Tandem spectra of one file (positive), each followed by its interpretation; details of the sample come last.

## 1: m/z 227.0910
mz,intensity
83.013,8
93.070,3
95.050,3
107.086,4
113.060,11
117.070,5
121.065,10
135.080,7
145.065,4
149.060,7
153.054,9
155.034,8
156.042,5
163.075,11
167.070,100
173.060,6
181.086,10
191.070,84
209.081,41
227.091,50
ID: Fragments: 209.081 C11H13O4+, 191.070 C11H11O3+, 167.070 C9H11O3+, 163.075 C10H11O2+, 121.065 C8H9O+, 113.060 C6H9O2+. Ion C11H15O5+, likely [M+H]+ of C11H14O5; structure open. Estimated probability 0.99. Collision energy 27.5.

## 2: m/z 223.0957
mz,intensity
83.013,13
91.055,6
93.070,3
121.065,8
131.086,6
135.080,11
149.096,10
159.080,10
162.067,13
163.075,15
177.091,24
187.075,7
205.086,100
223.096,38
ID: Peaks explained: 205.086 C12H13O3+, 177.091 C11H13O2+. Ion C12H15O4+, likely [M+H]+ of C12H14O4; structure open. Estimated probability 0.98. Collision energy 27.5.

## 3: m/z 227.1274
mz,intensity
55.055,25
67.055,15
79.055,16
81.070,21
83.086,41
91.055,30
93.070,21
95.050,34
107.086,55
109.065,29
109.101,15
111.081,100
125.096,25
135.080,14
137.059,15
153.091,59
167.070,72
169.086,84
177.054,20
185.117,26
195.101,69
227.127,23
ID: Main product ions: 195.101 C11H15O3+, 169.086 C9H13O3+, 167.070 C9H11O3+, 153.091 C9H13O2+, 111.081 C7H11O+, 107.086 C8H11+. Ion C12H19O4+, likely [M+H]+ of C12H18O4; structure open. Likely class: Keto acids and derivatives. Estimated probability 0.92. Collision energy 27.5.

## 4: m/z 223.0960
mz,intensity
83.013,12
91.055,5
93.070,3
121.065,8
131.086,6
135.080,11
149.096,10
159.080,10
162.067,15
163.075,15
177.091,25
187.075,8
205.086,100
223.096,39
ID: Assigned ions: 205.086 C12H13O3+, 177.091 C11H13O2+, 163.075 C10H11O2+, 159.080 C11H11O+, 135.080 C9H11O+, 83.013 C4H3O2+. Ion C12H15O4+, likely [M+H]+ of C12H14O4; structure open. Estimated probability 0.98. Collision energy 27.5.

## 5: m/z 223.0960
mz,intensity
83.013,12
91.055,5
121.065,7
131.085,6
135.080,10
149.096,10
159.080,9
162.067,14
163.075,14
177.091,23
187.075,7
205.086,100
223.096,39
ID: Peaks explained: 205.086 C12H13O3+, 177.091 C11H13O2+, 163.075 C10H11O2+, 83.013 C4H3O2+. Ion C12H15O4+, likely [M+H]+ of C12H14O4; structure open. Estimated probability 0.98. Collision energy 27.5.

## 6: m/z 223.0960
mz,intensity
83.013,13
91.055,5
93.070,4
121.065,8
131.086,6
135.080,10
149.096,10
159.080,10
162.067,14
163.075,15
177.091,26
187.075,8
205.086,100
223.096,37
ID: Fragments: 205.086 C12H13O3+, 177.091 C11H13O2+. Ion C12H15O4+, likely [M+H]+ of C12H14O4; structure open. Estimated probability 0.98. Collision energy 27.5.

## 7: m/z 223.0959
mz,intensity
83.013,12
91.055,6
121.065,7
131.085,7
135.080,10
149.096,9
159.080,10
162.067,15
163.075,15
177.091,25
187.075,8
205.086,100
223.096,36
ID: Peaks explained: 205.086 C12H13O3+, 177.091 C11H13O2+, 163.075 C10H11O2+, 83.013 C4H3O2+. Ion C12H15O4+, likely [M+H]+ of C12H14O4; structure open. Estimated probability 0.98. Collision energy 27.5.

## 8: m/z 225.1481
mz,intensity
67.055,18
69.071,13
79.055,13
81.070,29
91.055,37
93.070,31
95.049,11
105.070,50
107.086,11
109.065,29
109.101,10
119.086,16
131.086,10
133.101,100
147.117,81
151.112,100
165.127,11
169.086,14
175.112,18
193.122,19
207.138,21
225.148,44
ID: Main product ions: 151.112 C10H15O+, 133.101 C10H13+. Ion C13H21O3+, likely [M+H]+ of C13H20O3; structure open. Estimated probability 0.95. Collision energy 27.5.
Structure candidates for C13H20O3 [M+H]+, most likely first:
- Methyl jasmonate, CCC=CCC1C(=O)CCC1CC(=O)OC: 0.43
- not listed: 0.57

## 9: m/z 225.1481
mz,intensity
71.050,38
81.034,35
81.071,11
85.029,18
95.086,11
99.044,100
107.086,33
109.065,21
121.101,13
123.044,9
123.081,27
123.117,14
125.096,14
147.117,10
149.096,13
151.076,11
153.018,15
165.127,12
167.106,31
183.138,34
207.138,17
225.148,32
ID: Fragment formulas: 99.044 C5H7O2+, 81.034 C5H5O+, 71.050 C4H7O+. Composition C13H21O3+; not identified further. Estimated probability 1.00. Collision energy 27.5.

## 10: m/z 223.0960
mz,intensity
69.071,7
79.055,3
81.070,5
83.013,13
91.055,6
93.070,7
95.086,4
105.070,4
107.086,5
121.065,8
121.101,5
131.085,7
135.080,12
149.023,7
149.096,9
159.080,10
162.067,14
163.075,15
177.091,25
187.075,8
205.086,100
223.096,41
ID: Main product ions: 205.086 C12H13O3+, 177.091 C11H13O2+. Ion C12H15O4+, likely [M+H]+ of C12H14O4; structure open. Estimated probability 0.96. Collision energy 27.5.

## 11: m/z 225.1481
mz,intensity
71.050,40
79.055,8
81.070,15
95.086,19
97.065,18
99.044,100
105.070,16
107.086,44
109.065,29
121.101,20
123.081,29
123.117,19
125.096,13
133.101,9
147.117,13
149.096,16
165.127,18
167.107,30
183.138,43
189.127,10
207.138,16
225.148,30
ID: Fragment formulas: 183.138 C11H19O2+, 107.086 C8H11+, 99.044 C5H7O2+, 71.050 C4H7O+. Composition C13H21O3+; not identified further. Estimated probability 1.00. Collision energy 27.5.

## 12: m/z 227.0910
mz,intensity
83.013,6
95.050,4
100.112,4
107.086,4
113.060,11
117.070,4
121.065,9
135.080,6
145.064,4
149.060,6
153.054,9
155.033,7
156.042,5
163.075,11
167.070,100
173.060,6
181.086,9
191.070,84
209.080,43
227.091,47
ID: Fragments: 209.080 C11H13O4+, 191.070 C11H11O3+, 167.070 C9H11O3+, 163.075 C10H11O2+, 121.065 C8H9O+, 113.060 C6H9O2+. Ion C11H15O5+, likely [M+H]+ of C11H14O5; structure open. Estimated probability 0.99. Collision energy 27.5.

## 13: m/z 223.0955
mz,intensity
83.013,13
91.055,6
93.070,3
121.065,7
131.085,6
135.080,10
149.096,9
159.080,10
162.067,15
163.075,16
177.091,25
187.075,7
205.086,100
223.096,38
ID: Fragment formulas: 205.086 C12H13O3+, 177.091 C11H13O2+, 163.075 C10H11O2+. Ion C12H15O4+, likely [M+H]+ of C12H14O4; structure open. Estimated probability 0.98. Collision energy 27.5.

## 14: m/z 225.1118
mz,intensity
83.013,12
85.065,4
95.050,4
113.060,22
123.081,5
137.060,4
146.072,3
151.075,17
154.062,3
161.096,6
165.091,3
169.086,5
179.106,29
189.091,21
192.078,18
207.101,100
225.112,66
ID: Fragments: 207.101 C12H15O3+, 189.091 C12H13O2+, 179.106 C11H15O2+, 113.060 C6H9O2+. Ion C12H17O4+, likely [M+H]+ of C12H16O4; structure open. Estimated probability 0.96. Collision energy 27.5.
Structure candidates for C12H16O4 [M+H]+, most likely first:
- CCC(=O)C1=C(O)C(C)=C(O)C(C)(C)C1=O (in silico): 0.05
- CCCC(=O)C1=C(O)C(C)(C)C(O)=CC1=O: 0.05
- Cc1c(O)c(C)c(O)c(C(=O)C(C)C)c1O (in silico): 0.04
- CCC(=O)c1c(O)c(C)c(O)c(C)c1OC (in silico): 0.03
- CC(C)C(=O)C1=C(O)C(C)(C)C(=O)C=C1O: 0.03
- not listed: 0.80

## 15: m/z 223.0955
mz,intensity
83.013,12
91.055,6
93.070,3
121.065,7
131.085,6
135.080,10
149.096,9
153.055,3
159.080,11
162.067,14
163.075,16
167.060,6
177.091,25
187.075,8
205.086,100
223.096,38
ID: Main product ions: 205.086 C12H13O3+, 177.091 C11H13O2+. Ion C12H15O4+, likely [M+H]+ of C12H14O4; structure open. Estimated probability 0.98. Collision energy 27.5.

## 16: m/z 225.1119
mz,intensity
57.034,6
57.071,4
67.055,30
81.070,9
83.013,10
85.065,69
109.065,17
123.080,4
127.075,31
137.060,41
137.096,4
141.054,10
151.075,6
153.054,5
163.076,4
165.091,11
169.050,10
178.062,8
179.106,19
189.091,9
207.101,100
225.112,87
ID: Fragments: 207.101 C12H15O3+, 137.060 C8H9O2+, 127.075 C7H11O2+, 85.065 C5H9O+. Ion C12H17O4+, likely [M+H]+ of C12H16O4; structure open. Likely class: Organooxygen compounds. Estimated probability 0.95. Collision energy 27.5.
Structure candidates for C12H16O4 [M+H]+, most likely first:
- 1-Butanone, 3-methyl-1-(2,4,6-trihydroxy-3-methylphenyl)-, Cc1c(O)cc(O)c(C(=O)CC(C)C)c1O: 0.19
- not listed: 0.81

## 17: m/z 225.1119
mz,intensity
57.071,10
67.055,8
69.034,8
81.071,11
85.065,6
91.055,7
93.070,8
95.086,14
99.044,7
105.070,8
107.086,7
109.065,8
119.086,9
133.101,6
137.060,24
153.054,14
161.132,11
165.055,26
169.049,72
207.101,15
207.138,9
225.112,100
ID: Ion C12H17O4+, likely [M+H]+ of C12H16O4; structure open. Likely class: Organooxygen compounds. Estimated probability 0.96. Collision energy 27.5.
Structure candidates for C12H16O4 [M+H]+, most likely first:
- 1-Butanone, 3-methyl-1-(2,4,6-trihydroxy-3-methylphenyl)-, Cc1c(O)cc(O)c(C(=O)CC(C)C)c1O: 0.19
- not listed: 0.81

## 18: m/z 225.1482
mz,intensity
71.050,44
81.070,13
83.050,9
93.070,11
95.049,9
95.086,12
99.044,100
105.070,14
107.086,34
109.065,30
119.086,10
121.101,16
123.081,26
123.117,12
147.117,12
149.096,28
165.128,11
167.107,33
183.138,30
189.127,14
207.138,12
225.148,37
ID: Fragment formulas: 183.138 C11H19O2+, 167.107 C10H15O2+, 109.065 C7H9O+, 107.086 C8H11+, 99.044 C5H7O2+, 71.050 C4H7O+. Composition C13H21O3+; not identified further. Estimated probability 1.00. Collision energy 27.5.

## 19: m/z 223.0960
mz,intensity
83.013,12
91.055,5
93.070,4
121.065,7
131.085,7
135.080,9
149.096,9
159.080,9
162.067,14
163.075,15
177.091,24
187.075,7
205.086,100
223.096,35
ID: Peaks explained: 205.086 C12H13O3+, 177.091 C11H13O2+, 163.075 C10H11O2+, 83.013 C4H3O2+. Ion C12H15O4+, likely [M+H]+ of C12H14O4; structure open. Estimated probability 0.98. Collision energy 27.5.

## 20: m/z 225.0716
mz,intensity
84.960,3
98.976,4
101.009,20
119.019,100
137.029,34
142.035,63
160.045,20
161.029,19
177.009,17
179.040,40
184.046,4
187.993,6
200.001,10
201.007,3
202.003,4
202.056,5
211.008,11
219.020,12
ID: Unassigned. Collision energy 27.5.

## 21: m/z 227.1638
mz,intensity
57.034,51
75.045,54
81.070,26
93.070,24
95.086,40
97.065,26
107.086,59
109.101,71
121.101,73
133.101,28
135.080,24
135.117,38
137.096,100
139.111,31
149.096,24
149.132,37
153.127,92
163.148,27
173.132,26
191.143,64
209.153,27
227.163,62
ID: Main product ions: 153.127 C10H17O+, 137.096 C9H13O+, 121.101 C9H13+. Ion C13H23O3+, likely [M+H]+ of C13H22O3; structure open. Estimated probability 0.94. Collision energy 27.5.

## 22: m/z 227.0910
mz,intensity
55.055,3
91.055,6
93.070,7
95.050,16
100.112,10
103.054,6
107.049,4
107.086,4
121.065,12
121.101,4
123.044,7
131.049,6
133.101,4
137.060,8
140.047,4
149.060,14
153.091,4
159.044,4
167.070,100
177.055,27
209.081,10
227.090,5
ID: Peaks explained: 177.055 C10H9O3+, 167.070 C9H11O3+, 95.050 C6H7O+. Ion C11H15O5+, likely [M+H]+ of C11H14O5; structure open. Estimated probability 0.95. Collision energy 27.5.

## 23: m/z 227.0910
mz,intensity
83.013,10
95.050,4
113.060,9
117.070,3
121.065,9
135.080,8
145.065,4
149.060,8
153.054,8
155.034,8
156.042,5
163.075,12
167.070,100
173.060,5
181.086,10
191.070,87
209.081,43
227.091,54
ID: Peaks explained: 209.081 C11H13O4+, 191.070 C11H11O3+, 167.070 C9H11O3+. Ion C11H15O5+, likely [M+H]+ of C11H14O5; structure open. Estimated probability 0.99. Collision energy 27.5.

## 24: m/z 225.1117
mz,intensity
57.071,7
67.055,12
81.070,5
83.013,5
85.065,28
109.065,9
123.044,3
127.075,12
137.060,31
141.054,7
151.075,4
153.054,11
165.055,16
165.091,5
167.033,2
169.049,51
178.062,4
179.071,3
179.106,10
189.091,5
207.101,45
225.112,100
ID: Fragment formulas: 207.101 C12H15O3+, 169.049 C8H9O4+, 137.060 C8H9O2+. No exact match. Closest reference: phlorisovalerophenone, CC(C)CC(=O)c1c(O)cc(O)cc1O ([M+H]+ 211.0965), shifted by +14.0157 (+CH2). 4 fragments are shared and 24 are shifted. Formula C12H16O4, [M+H]+. Treat the relationship as a lead only. Collision energy 27.5.

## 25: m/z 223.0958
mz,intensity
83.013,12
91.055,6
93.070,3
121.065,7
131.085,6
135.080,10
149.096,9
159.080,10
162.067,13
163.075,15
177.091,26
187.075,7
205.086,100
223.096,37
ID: Main product ions: 205.086 C12H13O3+, 177.091 C11H13O2+. Ion C12H15O4+, likely [M+H]+ of C12H14O4; structure open. Estimated probability 0.98. Collision energy 27.5.

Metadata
Species named by the depositors: Hypericum longistylum
Mass spectrometer: Q Exactive
Title: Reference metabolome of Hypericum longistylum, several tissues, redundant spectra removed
